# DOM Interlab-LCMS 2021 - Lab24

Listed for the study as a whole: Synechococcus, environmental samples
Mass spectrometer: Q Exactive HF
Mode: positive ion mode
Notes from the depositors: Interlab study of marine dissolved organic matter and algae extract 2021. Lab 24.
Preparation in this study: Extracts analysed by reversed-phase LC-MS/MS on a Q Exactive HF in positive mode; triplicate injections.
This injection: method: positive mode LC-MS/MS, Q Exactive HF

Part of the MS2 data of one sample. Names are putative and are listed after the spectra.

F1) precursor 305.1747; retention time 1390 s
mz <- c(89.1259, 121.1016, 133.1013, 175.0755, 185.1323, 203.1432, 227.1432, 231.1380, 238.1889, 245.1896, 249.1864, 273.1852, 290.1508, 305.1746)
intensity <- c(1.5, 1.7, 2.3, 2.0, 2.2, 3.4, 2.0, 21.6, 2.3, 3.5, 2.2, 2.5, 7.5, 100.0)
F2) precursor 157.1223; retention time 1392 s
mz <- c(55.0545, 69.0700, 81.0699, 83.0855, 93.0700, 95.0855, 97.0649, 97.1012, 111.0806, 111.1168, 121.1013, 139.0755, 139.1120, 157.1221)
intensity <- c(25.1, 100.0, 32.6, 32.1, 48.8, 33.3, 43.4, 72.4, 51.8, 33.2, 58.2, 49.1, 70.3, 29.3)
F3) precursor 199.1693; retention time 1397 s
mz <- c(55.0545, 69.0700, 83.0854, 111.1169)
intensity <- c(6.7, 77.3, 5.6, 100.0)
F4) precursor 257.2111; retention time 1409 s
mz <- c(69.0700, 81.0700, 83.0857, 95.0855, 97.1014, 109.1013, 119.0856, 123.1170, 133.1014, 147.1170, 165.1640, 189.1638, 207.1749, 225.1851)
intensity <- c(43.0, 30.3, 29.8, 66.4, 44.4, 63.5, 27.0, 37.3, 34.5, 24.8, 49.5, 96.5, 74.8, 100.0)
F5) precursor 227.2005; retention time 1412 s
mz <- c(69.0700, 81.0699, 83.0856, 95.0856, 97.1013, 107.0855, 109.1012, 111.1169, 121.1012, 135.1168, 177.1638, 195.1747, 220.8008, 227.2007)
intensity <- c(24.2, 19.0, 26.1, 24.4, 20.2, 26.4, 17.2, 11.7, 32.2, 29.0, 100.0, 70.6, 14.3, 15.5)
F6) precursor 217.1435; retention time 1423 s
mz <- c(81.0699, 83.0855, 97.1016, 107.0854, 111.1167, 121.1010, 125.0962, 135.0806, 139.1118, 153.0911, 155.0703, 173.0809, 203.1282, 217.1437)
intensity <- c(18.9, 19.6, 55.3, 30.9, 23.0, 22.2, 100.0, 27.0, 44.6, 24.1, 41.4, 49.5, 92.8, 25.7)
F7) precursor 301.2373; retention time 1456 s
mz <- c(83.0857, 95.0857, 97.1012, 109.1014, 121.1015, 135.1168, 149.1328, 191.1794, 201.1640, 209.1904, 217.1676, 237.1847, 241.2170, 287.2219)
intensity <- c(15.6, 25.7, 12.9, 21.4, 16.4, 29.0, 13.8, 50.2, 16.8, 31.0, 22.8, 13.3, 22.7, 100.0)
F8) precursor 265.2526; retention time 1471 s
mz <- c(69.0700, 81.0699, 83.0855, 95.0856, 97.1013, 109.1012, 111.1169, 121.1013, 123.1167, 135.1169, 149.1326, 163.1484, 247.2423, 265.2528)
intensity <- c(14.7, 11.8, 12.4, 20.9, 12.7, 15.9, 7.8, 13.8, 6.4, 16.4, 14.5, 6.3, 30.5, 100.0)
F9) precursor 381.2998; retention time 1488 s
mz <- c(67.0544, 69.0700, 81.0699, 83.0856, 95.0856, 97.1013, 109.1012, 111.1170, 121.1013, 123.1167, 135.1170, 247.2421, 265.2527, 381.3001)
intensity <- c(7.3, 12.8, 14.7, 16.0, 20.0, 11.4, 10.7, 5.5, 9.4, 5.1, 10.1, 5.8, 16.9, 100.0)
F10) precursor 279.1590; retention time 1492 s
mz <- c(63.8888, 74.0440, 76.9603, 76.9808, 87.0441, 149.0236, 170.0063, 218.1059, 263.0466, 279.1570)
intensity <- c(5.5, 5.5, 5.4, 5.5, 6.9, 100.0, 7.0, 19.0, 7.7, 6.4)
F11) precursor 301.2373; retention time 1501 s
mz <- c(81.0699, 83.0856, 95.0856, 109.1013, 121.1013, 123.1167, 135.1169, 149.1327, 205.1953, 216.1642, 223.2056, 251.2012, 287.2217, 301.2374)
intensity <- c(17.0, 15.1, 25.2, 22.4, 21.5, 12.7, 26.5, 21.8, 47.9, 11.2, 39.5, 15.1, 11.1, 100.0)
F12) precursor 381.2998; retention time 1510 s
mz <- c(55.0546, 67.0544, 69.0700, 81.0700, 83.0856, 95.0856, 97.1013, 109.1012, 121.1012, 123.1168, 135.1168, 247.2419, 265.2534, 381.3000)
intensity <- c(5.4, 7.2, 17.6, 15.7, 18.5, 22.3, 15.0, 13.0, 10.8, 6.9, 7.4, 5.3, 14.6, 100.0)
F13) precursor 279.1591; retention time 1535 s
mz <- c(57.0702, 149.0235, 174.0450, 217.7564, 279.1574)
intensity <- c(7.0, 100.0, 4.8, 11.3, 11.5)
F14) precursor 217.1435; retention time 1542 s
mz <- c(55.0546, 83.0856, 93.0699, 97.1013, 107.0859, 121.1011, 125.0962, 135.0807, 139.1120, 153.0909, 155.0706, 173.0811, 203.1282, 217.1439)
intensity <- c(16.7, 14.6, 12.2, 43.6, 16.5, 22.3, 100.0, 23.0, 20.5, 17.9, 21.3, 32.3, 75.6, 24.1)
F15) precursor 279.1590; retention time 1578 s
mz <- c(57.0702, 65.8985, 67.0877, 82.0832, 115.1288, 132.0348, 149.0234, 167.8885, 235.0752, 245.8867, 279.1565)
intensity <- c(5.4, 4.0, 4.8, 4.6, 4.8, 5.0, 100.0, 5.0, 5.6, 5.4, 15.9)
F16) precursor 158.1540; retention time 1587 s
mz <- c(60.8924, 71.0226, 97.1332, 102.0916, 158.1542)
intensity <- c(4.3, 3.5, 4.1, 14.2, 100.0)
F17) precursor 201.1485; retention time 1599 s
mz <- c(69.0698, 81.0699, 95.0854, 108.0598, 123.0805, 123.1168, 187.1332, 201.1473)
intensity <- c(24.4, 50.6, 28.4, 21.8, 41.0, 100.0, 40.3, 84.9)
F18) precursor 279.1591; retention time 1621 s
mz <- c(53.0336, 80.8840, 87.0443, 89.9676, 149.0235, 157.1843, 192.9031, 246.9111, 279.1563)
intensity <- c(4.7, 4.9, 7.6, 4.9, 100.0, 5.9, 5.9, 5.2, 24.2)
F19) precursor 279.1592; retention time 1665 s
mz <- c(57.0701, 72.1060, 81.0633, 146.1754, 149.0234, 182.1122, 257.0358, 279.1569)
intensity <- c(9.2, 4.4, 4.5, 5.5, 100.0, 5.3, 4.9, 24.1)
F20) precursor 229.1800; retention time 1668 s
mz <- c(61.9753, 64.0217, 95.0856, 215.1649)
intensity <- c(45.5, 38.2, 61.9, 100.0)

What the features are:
F1 (305.1747): Composition C18H25O4+; not identified further.
F2 (157.1223): Ion C9H17O2+, likely [M+H]+ of C9H16O2; structure open. Likely class: Lactones.
Candidates for C9H16O2 [M+H]+, with the chance of each: 3% Hept-trans-2-en-1-yl acetate, CCCCC=CCOC(C)=O; 3% hex-2-en-1-yl propanoate, CCCC=CCOC(=O)CC; 3% Delta-nonalactone, CCCCC1CCCC(=O)O1; 3% Allyl hexanoate, C=CCOC(=O)CCCCC; 88% something else
F3 (199.1693): Composition C12H23O2+; not identified further.
Candidates for C12H24O3 [M+H-H2O]+, with the chance of each: 16% CC(C)C(=O)OCC(C)(C)C(O)C(C)C; 84% something else
F4 (257.2111): Ion C15H29O3+, likely [M+H]+ of C15H28O3; structure open.
F5 (227.2005): Composition C14H27O2+; not identified further. Likely class: Fatty Acyls.
F6 (217.1435): Ion C11H21O4+, likely [M+H]+ of C11H20O4; structure open.
F7 (301.2373): Ion C17H33O4+, likely [M+H]+ of C17H32O4; structure open.
Candidates for C17H32O4 [M+H]+, with the chance of each: 15% Dimethyl Pentadecanedioate, COC(=O)CCCCCCCCCCCCCC(=O)OC; 85% something else
F8 (265.2526): Composition C18H33O+; not identified further. Likely class: Fatty Acyls.
F9 (381.2998): Composition C23H41O4+; not identified further.
F10 (279.1590): Ion C16H23O4+, likely [M+H]+ of C16H22O4; structure open.
Candidates for C16H22O4 [M+H]+, with the chance of each: 13% Dibutyl phthalate, CCCCOC(=O)c1ccccc1C(=O)OCCCC; 5% Octyl hydrogen phthalate, CCCCCCCCOC(=O)c1ccccc1C(=O)O; 4% Diisobutyl phthalate, CC(C)COC(=O)c1ccccc1C(=O)OCC(C)C; 78% something else
F11 (301.2373): Composition C17H33O4+; not identified further.
F12 (381.2998): Composition C23H41O4+; not identified further. Likely class: Glycerolipids.
F13 (279.1591): Ion C16H23O4+, likely [M+H]+ of C16H22O4; structure open. Likely class: Benzene and substituted derivatives.
Candidates for C16H22O4 [M+H]+, with the chance of each: 48% Dibutyl phthalate, CCCCOC(=O)c1ccccc1C(=O)OCCCC; 9% Diisobutyl phthalate, CC(C)COC(=O)c1ccccc1C(=O)OCC(C)C; 4% Octyl hydrogen phthalate, CCCCCCCCOC(=O)c1ccccc1C(=O)O; 39% something else
F14 (217.1435): Ion C11H21O4+, likely [M+H]+ of C11H20O4; structure open.
F15 (279.1590): Ion C16H23O4+, likely [M+H]+ of C16H22O4; structure open. Likely class: Benzene and substituted derivatives.
Candidates for C16H22O4 [M+H]+, with the chance of each: 30% Dibutyl phthalate, CCCCOC(=O)c1ccccc1C(=O)OCCCC; 15% Diisobutyl phthalate, CC(C)COC(=O)c1ccccc1C(=O)OCC(C)C; 3% Octyl hydrogen phthalate, CCCCCCCCOC(=O)c1ccccc1C(=O)O; 52% something else
F16 (158.1540): Ion C9H20NO+, likely [M+H]+ of C9H19NO; structure open.
F17 (201.1485): Composition C11H21O3+; not identified further.
F18 (279.1591): Ion C16H23O4+, likely [M+H]+ of C16H22O4; structure open. Likely class: Benzene and substituted derivatives.
Candidates for C16H22O4 [M+H]+, with the chance of each: 12% Octyl hydrogen phthalate, CCCCCCCCOC(=O)c1ccccc1C(=O)O; 4% Dibutyl phthalate, CCCCOC(=O)c1ccccc1C(=O)OCCCC; 4% Diisobutyl phthalate, CC(C)COC(=O)c1ccccc1C(=O)OCC(C)C; 80% something else
F19 (279.1592): Ion C16H23O4+, likely [M+H]+ of C16H22O4; structure open. Likely class: Benzene and substituted derivatives.
Candidates for C16H22O4 [M+H]+, with the chance of each: 30% Dibutyl phthalate, CCCCOC(=O)c1ccccc1C(=O)OCCCC; 13% Diisobutyl phthalate, CC(C)COC(=O)c1ccccc1C(=O)OCC(C)C; 4% MEHP, CCCCC(CC)COC(=O)c1ccccc1C(=O)O; 53% something else
F20 (229.1800): Composition C13H25O3+; not identified further.
